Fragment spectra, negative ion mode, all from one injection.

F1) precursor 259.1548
**++++ >50%** 87.0085 [C3H3O3-],59.0139 [C2H3O2-],259.1558 [precursor]
**+++ 15-50%** 99.0451 [C5H7O2-],73.0296 [C3H5O2-],111.0816 [C7H11O-]
**++ 4-15%** 57.0347 [C3H5O-],101.8812
Interpretation: Ion formula C13H23O5-; adduct and structure open. (p = 1.00). Elutes at 355 s. Energy setting: 30.

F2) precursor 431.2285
**++++ >50%** 59.0139 [C2H3O2-]
**+++ 15-50%** 87.0091 [C3H3O3-],57.0347 [C3H5O-],113.0611 [C6H9O2-],97.0664 [C6H9O-]
Interpretation: Ion formula C21H35O9-; adduct and structure open. (p = 1.00). Elutes at 352 s. Energy setting: 30.

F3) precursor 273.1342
**++++ >50%** 273.1352 [precursor],213.0764 [C10H13O5- (loss of C3H8O)],59.0138 [C2H3O2-]
**+++ 15-50%** 87.0089 [C3H3O3-],87.0455 [C4H7O2-],211.1332 [C12H19O3- (loss of CH2O3)]
Interpretation: Ion formula C13H21O6-; adduct and structure open. (p = 0.99). Elutes at 355 s. Energy setting: 30.

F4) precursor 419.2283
**++++ >50%** 59.0139 [C2H3O2-]
**+++ 15-50%** 57.0346 [C3H5O-],97.0655 [C6H9O-],113.0613 [C6H9O2-],73.0294 [C3H5O2-],56.9425,87.0448 [C4H7O2-]
Interpretation: Ion formula C20H35O9-; adduct and structure open. (p = 0.94). Elutes at 352 s. Energy setting: 30.

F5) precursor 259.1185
**++++ >50%** 259.1189 [precursor],87.0086 [C3H3O3-],59.0138 [C2H3O2-]
**+++ 15-50%** 99.0452 [C5H7O2-],57.0345 [C3H5O-],73.0294 [C3H5O2-],111.0821 [C7H11O-],172.8483
**++ 4-15%** 193.8801,103.0779
Interpretation: Ion formula C12H19O6-; adduct and structure open. (p = 1.00). Elutes at 353 s. Energy setting: 30.

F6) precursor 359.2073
**++++ >50%** 59.0138 [C2H3O2-]
**++ 4-15%** 87.0086 [C3H3O3-],215.8539,97.0659 [C6H9O-],159.0985,73.0790,140.9210,87.1063
Interpretation: Ion formula C18H31O7-; adduct and structure open. (p = 0.98). Elutes at 354 s. Energy setting: 30.

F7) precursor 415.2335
**++++ >50%** 59.0138 [C2H3O2-]
**+++ 15-50%** 143.0717 [C7H11O3-],87.0088 [C3H3O3-],415.2330 [precursor],201.7761
**++ 4-15%** 142.0609,185.8879,363.4372
Interpretation: Ion formula C21H35O8-; adduct and structure open. (p = 0.98). Elutes at 352 s. Energy setting: 30.

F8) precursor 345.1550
**++++ >50%** 59.0138 [C2H3O2-]
**+++ 15-50%** 345.1556 [precursor],87.0090 [C3H3O3-],57.0345 [C3H5O-],178.2268,203.9745
**++ 4-15%** 277.1318,121.9044
Interpretation: Ion formula C16H25O8-; adduct and structure open. (p = 0.97). Elutes at 352 s. Energy setting: 30.

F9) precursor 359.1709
**++++ >50%** 59.0139 [C2H3O2-]
**+++ 15-50%** 87.0092 [C3H3O3-]
**++ 4-15%** 211.9501,205.2356,75.8875
Interpretation: Ion formula C17H27O8-; adduct and structure open. (p = 0.92). Elutes at 352 s. Energy setting: 30.

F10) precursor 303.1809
**++++ >50%** 59.0139 [C2H3O2-],87.0091 [C3H3O3-]
**+++ 15-50%** 113.0603 [C6H9O2-],287.3242,55.9932
Interpretation: Ion formula C15H27O6-; adduct and structure open. (p = 0.99). Elutes at 354 s. Energy setting: 30.

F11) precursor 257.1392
**++++ >50%** 257.1401 [precursor]
**+++ 15-50%** 153.0927 [C9H13O2-],87.0090 [C3H3O3-],102.9587
Interpretation: Ion formula C13H21O5-; adduct and structure open. (p = 0.96). Elutes at 353 s. Energy setting: 30.

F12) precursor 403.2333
**++++ >50%** 59.0140 [C2H3O2-]
**+++ 15-50%** 57.0346 [C3H5O-],97.0661 [C6H9O-],87.0082 [C3H3O3-],184.1247
Interpretation: Ion formula C20H35O8-; adduct and structure open. (p = 0.99). Elutes at 353 s. Energy setting: 30.

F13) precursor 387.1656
**++++ >50%** 59.0137 [C2H3O2-]
**+++ 15-50%** 141.0172,99.0452 [C5H7O2-],87.0089 [C3H3O3-],78.9255
Interpretation: Ion formula C18H27O9-; adduct and structure open. (p = 0.94). Elutes at 354 s. Energy setting: 30.

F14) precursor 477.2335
**++++ >50%** 59.0137 [C2H3O2-]
**+++ 15-50%** 295.2647,99.0452 [C5H7O2-],97.0660 [C6H9O-],157.9244,77.8887,113.9846
Interpretation: Ion formula probably C22H37O11-. (p = 0.54). Elutes at 352 s. Energy setting: 30.

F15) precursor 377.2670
**++++ >50%** 295.2640 [C19H35O2- (loss of C2H3NaO2)]
**+++ 15-50%** 377.2675 [precursor]
**++ 4-15%** 59.0138 [C2H3O2-],295.3069
**+ <4%** 97.0656,214.0374,99.0451
Interpretation: Ion formula C21H38NaO4-; adduct and structure open. This ion alone may not settle the call. (p = 0.95). Elutes at 353 s. Energy setting: 30.

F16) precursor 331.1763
**++++ >50%** 59.0138 [C2H3O2-]
**+++ 15-50%** 331.1771 [precursor]
**++ 4-15%** 271.1198,87.0086 [C3H3O3-],170.8965,183.1019 [C10H15O3-]
Interpretation: Ion formula C16H27O7-; adduct and structure open. (p = 0.98). Elutes at 353 s. Energy setting: 30.

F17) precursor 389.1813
**++++ >50%** 59.0138 [C2H3O2-]
**++ 4-15%** 87.0087 [C3H3O3-],113.0616 [C6H9O2-],329.1645,142.9965
Interpretation: Ion formula C18H29O9-; adduct and structure open. (p = 0.98). Elutes at 355 s. Energy setting: 30.

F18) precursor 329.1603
**++++ >50%** 59.0138 [C2H3O2-],329.1609 [precursor]
**+++ 15-50%** 143.0719 [C7H11O3-],87.0090 [C3H3O3-],95.9635,89.0248 [C3H5O3-]
Interpretation: Ion formula C16H25O7-; adduct and structure open. (p = 0.91). Elutes at 352 s. Energy setting: 30.

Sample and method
Organism: Caenorhabditis elegans
MS platform: Thermo Orbitrap ID-X Tribrid
Preparation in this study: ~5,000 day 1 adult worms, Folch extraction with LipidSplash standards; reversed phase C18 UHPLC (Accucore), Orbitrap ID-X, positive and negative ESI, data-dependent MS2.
Material: whole worms (day 1 adults)
Medium: NGM plates with OP50, 51 mM NaCl
Genotype: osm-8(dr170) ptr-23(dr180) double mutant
Time: day 1 adult
Method: negative mode lipidomics, C18
Project: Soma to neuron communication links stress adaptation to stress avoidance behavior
